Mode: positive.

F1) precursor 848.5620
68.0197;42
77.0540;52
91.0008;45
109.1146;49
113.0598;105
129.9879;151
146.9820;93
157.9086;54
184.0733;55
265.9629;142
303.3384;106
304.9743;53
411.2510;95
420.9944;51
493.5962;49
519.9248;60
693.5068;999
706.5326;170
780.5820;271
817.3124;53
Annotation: Unknown. Retention time: 12.9 min.

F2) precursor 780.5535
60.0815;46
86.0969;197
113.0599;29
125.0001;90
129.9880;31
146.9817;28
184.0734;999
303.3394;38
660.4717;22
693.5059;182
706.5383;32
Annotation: The ion is C44H79NO8P+. Class: Glycerophospholipids. Estimated probability 1.00. Retention time: 12.6 min.
Fragment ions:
184.0734 C5H15NO4P+
125.0001 C2H6O4P+
86.0969 C5H12N+
60.0815 C3H10N+

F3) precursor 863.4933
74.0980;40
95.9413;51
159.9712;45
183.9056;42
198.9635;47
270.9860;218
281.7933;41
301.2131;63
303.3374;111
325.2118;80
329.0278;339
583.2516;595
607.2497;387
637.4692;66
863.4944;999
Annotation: No confident match or formula. Retention time: 13.5 min.

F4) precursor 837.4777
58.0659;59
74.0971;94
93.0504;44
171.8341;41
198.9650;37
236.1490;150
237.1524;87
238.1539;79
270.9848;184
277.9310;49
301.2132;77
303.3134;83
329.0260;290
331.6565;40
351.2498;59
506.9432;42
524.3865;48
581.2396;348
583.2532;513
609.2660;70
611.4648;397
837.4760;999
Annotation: Unassigned. Retention time: 12.6 min.

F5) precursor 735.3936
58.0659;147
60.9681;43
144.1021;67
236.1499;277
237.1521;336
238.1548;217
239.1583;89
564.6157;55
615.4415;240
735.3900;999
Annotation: No confident match or formula. Retention time: 12.7 min.

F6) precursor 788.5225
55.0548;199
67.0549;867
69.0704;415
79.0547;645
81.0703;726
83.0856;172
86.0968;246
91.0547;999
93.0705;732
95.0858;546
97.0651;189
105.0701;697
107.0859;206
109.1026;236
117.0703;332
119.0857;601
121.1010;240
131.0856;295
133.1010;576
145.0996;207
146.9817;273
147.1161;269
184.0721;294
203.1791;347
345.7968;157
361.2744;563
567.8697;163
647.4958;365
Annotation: The ion is C45H75NO8P+. Class: Glycerophospholipids. Estimated probability 0.99. Retention time: 13.2 min.
Fragment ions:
361.2744 C23H37O3+
133.1010 C10H13+
131.0856 C10H11+
121.1010 C9H13+
119.0857 C9H11+
117.0703 C9H9+
107.0859 C8H11+
105.0701 C8H9+
97.0651 C6H9O+
95.0858 C7H11+
93.0705 C7H9+
91.0547 C7H7+
86.0968 C5H12N+
83.0856 C6H11+
81.0703 C6H9+
79.0547 C6H7+
69.0704 C5H9+
67.0549 C5H7+
55.0548 C4H7+

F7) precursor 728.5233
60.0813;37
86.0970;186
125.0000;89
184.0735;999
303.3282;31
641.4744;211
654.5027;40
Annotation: Lipid: PC 32:3 (C40H74NO8P, [M+H]+). Retention time: 13.5 min.
Fragment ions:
184.0735 C5H15NO4P+
125.0000 C2H6O4P+
86.0970 C5H12N+

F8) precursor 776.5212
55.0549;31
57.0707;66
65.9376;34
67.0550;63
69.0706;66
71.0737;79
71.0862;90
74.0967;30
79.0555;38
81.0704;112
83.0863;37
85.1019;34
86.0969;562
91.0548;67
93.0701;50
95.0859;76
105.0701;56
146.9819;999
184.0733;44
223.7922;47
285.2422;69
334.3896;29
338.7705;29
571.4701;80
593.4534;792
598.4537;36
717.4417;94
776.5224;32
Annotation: Likely formula C42H76NO8P ([M+Na]+, ion C42H76NNaO8P+). Class: Glycerophospholipids. Estimated probability 0.99. Retention time: 13.4 min.
Fragment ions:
776.5224 C42H76NNaO8P+ (precursor)
571.4701 C35H64NaO4+
146.9819 C2H5NaO4P+
105.0701 C8H9+
95.0859 C7H11+
93.0701 C7H9+
91.0548 C7H7+
86.0969 C5H12N+
81.0704 C6H9+
71.0862 C5H11+
69.0706 C5H9+
67.0550 C5H7+
57.0707 C4H9+

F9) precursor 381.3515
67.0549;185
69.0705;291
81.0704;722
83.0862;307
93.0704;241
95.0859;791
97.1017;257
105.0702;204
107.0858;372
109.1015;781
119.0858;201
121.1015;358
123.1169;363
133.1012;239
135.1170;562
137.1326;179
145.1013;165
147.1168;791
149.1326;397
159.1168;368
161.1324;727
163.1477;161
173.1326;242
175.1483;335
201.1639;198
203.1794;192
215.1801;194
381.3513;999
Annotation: The ion is C28H45+. Class: Steroids and steroid derivatives. Estimated probability 0.98. Retention time: 13.2 min.
Fragment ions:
381.3513 C28H45+ (precursor)
215.1801 C16H23+ loss of C12H22
203.1794 C15H23+ loss of C13H22
201.1639 C15H21+ loss of C13H24
175.1483 C13H19+
173.1326 C13H17+
163.1477 C12H19+
161.1324 C12H17+
159.1168 C12H15+
149.1326 C11H17+
147.1168 C11H15+
145.1013 C11H13+
137.1326 C10H17+
135.1170 C10H15+
133.1012 C10H13+
123.1169 C9H15+
121.1015 C9H13+
119.0858 C9H11+
109.1015 C8H13+
107.0858 C8H11+
105.0702 C8H9+
97.1017 C7H13+
95.0859 C7H11+
93.0704 C7H9+
83.0862 C6H11+
81.0704 C6H9+
69.0705 C5H9+
67.0549 C5H7+

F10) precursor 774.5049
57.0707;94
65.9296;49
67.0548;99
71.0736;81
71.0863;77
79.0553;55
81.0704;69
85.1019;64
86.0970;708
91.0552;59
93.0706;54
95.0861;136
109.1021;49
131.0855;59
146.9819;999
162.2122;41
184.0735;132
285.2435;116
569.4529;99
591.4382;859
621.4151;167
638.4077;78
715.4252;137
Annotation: Likely formula C42H74NO8P ([M+Na]+, ion C42H74NNaO8P+). Class: Glycerophospholipids. Estimated probability 0.96. Retention time: 13.2 min.
Fragment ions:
591.4382 C30H65NaO7P+ loss of C12H9NO
285.2435 C17H33O3+
146.9819 C2H5NaO4P+
131.0855 C10H11+
109.1021 C8H13+
95.0861 C7H11+
93.0706 C7H9+
91.0552 C7H7+
86.0970 C5H12N+
85.1019 C6H13+
81.0704 C6H9+
79.0553 C6H7+
71.0863 C5H11+
67.0548 C5H7+
57.0707 C4H9+

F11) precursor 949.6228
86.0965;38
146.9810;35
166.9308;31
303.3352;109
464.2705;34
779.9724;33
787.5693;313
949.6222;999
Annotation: Unassigned. Retention time: 12.5 min.

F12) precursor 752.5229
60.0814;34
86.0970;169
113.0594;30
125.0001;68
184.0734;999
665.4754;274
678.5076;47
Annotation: phosphatidylcholine; PC 34:5; C42H74NO8P; [M+H]+. Retention time: 12.6 min.
Fragment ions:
184.0734 C5H15NO4P+
125.0001 C2H6O4P+
86.0970 C5H12N+

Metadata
Species: Ulva
Acquired on: Q Exactive HF
Preparation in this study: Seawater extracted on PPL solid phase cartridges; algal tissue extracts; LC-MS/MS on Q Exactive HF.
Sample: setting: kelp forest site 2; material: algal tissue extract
Project: Non-targeted Metabolomics from Kelp Forest Dissolved Organic Matter
